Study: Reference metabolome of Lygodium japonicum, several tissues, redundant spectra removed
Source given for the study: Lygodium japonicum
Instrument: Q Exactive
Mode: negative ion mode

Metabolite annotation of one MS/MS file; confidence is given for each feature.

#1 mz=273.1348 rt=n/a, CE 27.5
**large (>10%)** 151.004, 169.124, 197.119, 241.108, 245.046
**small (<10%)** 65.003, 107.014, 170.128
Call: Ion C13H21O6-, likely [M-H]- of C13H22O6; structure open. (p = 0.96)

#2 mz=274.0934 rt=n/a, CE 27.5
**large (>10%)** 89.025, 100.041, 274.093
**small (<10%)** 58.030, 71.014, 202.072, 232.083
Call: Ion C11H16NO7-, likely [M-H]- of C11H17NO7; structure open. (p = 0.99).
Chance of each structure for C11H17NO7 [M-H]-: CC(O)=NC1C2OCC(O2)C(O)C1OC(C)C(=O)O: 0.43; CC(=O)NC1C2COC(O2)C(O)C1OC(C)C(=O)O: 0.06; not listed: 0.51

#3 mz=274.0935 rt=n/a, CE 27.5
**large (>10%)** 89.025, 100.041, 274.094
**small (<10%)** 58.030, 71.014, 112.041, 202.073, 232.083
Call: Ion C11H16NO7-, likely [M-H]- of C11H17NO7; structure open. (p = 0.99).
Chance of each structure for C11H17NO7 [M-H]-: CC(O)=NC1C2OCC(O2)C(O)C1OC(C)C(=O)O: 0.43; CC(=O)NC1C2COC(O2)C(O)C1OC(C)C(=O)O: 0.06; not listed: 0.51

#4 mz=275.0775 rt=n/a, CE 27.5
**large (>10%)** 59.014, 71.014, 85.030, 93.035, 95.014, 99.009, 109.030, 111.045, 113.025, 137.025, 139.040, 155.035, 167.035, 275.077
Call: Ion C11H15O8-, likely [M-H]- of C11H16O8; structure open. (p = 0.99)

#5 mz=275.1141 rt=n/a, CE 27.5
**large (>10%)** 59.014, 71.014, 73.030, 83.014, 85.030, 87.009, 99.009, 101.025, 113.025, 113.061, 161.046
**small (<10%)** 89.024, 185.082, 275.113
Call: Ion formula C12H19O7-; adduct and structure open. Likely class: Organooxygen compounds. (p = 1.00)

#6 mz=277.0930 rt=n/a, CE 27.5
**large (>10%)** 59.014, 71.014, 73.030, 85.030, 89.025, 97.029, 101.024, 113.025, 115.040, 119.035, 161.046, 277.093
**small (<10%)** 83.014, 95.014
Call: Ion formula C11H17O8-; adduct and structure open. (p = 1.00)

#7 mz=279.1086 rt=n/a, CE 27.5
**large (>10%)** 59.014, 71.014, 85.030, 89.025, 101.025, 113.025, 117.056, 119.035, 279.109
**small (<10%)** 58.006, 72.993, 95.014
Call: Ion C11H19O8-, likely [M-H]- of C11H20O8; structure open. (p = 0.98)

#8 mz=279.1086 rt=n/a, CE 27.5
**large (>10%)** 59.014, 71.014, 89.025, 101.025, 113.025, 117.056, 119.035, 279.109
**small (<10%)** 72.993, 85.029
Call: Ion C11H19O8-, likely [M-H]- of C11H20O8; structure open. (p = 0.98)

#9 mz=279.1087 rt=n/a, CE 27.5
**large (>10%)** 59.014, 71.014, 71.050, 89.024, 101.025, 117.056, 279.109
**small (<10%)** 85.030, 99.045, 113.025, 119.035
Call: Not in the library, but it fragments like Difructose anhydride III (OCC1OC2(COC3(CO)OC(CO)C(O)C3O2)C(O)C1O) offset by -43.9898 = -CO2. Likely C11H20O8, observed as [M-H]-. The link is tentative.

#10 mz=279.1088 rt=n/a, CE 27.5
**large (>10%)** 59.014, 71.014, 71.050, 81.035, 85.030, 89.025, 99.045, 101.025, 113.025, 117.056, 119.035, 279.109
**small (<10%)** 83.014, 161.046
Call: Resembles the [M-H]- spectrum of Difructose anhydride III (OCC1OC2(COC3(CO)OC(CO)C(O)C3O2)C(O)C1O, m/z 323.0984); the precursor differs by -CO2. Ion C11H19O8-, neutral C11H20O8. Treat the relationship as a lead only.

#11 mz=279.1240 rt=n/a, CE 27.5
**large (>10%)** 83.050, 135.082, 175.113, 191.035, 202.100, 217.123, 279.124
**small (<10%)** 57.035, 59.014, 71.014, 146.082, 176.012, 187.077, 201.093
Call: Ion C15H19O5-, likely [M-H]- of C15H20O5; structure open. (p = 0.98)

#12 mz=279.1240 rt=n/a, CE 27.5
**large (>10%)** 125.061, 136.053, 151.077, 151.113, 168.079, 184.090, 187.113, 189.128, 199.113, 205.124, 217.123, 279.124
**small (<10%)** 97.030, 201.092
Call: Ion C15H19O5-, likely [M-H]- of C15H20O5; structure open. Likely class: Prenol lipids. (p = 1.00).
Chance of each structure for C15H20O5 [M-H]-: Phaseic acid, CC(C=CC1(O)C2(C)COC1(C)CC(=O)C2)=CC(=O)O: 0.22; CC(C=CC1(O)C(C)(C)CC(=O)CC12CO2)=CC(=O)O: 0.04; CC(C=CC12OCC1(O)CC(=O)CC2(C)C)=CC(=O)O: 0.04; not listed: 0.70

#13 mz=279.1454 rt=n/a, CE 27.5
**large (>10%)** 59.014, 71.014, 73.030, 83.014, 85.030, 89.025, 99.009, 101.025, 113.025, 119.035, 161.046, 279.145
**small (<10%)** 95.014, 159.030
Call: Ion C12H23O7-, likely [M-H]- of C12H24O7; structure open. (p = 0.98)

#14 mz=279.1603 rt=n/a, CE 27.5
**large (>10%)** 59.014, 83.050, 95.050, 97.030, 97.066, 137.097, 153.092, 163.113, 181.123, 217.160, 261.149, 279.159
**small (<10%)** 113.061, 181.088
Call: Ion C16H23O4-, likely [M-H]- of C16H24O4; structure open. (p = 0.98)

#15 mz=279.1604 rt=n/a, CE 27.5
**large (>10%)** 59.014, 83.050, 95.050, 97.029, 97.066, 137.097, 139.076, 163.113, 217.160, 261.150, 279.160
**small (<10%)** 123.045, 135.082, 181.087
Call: Ion C16H23O4-, likely [M-H]- of C16H24O4; structure open. (p = 0.99)

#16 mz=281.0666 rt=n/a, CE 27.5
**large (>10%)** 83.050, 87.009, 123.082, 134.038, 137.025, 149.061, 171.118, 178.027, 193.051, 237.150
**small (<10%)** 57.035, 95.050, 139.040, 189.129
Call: Ion C13H13O7-, likely [M-H]- of C13H14O7; structure open. Likely class: Cinnamic acids and derivatives. (p = 0.90)

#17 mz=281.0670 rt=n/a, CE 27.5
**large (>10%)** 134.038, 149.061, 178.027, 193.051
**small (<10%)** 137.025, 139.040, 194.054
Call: Ion C13H13O7-, likely [M-H]- of C13H14O7; structure open. Likely class: Cinnamic acids and derivatives. (p = 0.98)

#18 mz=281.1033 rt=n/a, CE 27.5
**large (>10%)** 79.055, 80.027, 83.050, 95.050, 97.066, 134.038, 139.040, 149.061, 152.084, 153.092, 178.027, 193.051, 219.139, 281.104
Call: Ion C14H17O6-, likely [M-H]- of C14H18O6; structure open. (p = 0.93)

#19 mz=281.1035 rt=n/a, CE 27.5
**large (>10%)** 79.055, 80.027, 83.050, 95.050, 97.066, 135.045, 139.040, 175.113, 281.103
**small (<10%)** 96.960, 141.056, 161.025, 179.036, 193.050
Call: Ion C14H17O6-, likely [M-H]- of C14H18O6; structure open. (p = 0.93)

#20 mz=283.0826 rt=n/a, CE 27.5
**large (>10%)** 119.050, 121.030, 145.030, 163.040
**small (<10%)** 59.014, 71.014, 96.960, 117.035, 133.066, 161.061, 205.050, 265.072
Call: Level 3: related to the [M-H]- ion of Coumaroyl Hexoside, O=C(C=Cc1ccc(O)cc1)OC1OC(CO)C(O)C(O)C1O, with -C2H2O (-42.0106 Da). Ion C13H15O7-, neutral C13H16O7. The formula is firmer than the structure.

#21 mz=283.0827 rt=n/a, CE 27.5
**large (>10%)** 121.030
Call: Ion C13H15O7-, likely [M-H]- of C13H16O7; structure open. (p = 0.98)

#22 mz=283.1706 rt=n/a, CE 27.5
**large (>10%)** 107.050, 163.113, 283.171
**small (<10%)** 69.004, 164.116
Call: Ion C19H23O2-, likely [M-H]- of C19H24O2; structure open. Likely class: Benzene and substituted derivatives. (p = 0.95).
Chance of each structure for C19H24O2 [M-H]-: Cc1ccc(O)c(Cc2cc(C)cc(C(C)(C)C)c2O)c1: 0.38; not listed: 0.62

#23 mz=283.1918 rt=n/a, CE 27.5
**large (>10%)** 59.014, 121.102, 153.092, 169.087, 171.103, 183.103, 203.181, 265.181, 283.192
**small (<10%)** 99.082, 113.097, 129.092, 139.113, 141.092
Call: Ion C16H27O4-, likely [M-H]- of C16H28O4; structure open. (p = 0.99)

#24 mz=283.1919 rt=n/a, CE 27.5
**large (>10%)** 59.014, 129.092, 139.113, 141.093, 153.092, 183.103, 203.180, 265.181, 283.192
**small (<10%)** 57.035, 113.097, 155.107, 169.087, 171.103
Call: Ion C16H27O4-, likely [M-H]- of C16H28O4; structure open. (p = 1.00)

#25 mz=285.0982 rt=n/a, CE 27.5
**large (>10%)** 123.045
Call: Ion C13H17O7-, likely [M-H]- of C13H18O7; structure open. (p = 0.98).
Chance of each structure for C13H18O7 [M-H]-: Gastrodin, OCc1ccc(OC2OC(CO)C(O)C(O)C2O)cc1: 0.30; Salicin, OCc1ccccc1OC1OC(CO)C(O)C(O)C1O: 0.08; not listed: 0.62

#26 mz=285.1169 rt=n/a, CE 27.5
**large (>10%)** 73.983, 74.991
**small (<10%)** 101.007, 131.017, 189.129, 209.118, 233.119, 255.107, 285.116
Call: Ion C14H21O4S-, likely [M-H]- of C14H22O4S; structure open. (p = 0.72)

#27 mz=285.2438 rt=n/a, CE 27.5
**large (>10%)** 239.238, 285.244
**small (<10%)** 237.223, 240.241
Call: Ion formula C17H33O3-; adduct and structure open. Likely class: Fatty Acyls. (p = 1.00)

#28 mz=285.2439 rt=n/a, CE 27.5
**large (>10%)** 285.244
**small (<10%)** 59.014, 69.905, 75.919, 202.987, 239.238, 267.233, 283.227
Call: Ion formula C17H33O3-; adduct and structure open. Likely class: Fatty Acyls. (p = 1.00)

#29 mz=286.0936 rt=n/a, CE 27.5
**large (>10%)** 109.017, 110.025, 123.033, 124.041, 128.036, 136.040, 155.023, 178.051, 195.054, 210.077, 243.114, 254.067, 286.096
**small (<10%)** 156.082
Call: Ion C12H16NO7-, likely [M-H]- of C12H17NO7; structure open. (p = 0.79)

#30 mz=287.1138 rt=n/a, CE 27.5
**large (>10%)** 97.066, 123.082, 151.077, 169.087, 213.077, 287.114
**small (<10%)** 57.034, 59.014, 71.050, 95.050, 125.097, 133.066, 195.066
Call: Ion formula C13H19O7-; adduct and structure open. (p = 1.00)

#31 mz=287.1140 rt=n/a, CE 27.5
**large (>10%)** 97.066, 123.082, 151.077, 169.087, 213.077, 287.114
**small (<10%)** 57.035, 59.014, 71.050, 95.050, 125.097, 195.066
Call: Ion formula C13H19O7-; adduct and structure open. (p = 1.00)

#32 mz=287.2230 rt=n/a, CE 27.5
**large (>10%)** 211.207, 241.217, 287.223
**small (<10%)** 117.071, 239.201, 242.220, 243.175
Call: Ion formula C16H31O4-; adduct and structure open. Likely class: Fatty Acyls. (p = 1.00)

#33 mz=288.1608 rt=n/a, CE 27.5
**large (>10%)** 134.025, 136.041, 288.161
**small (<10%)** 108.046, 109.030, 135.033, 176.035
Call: Ion C17H22NO3-, likely [M-H]- of C17H23NO3; structure open. (p = 0.97)
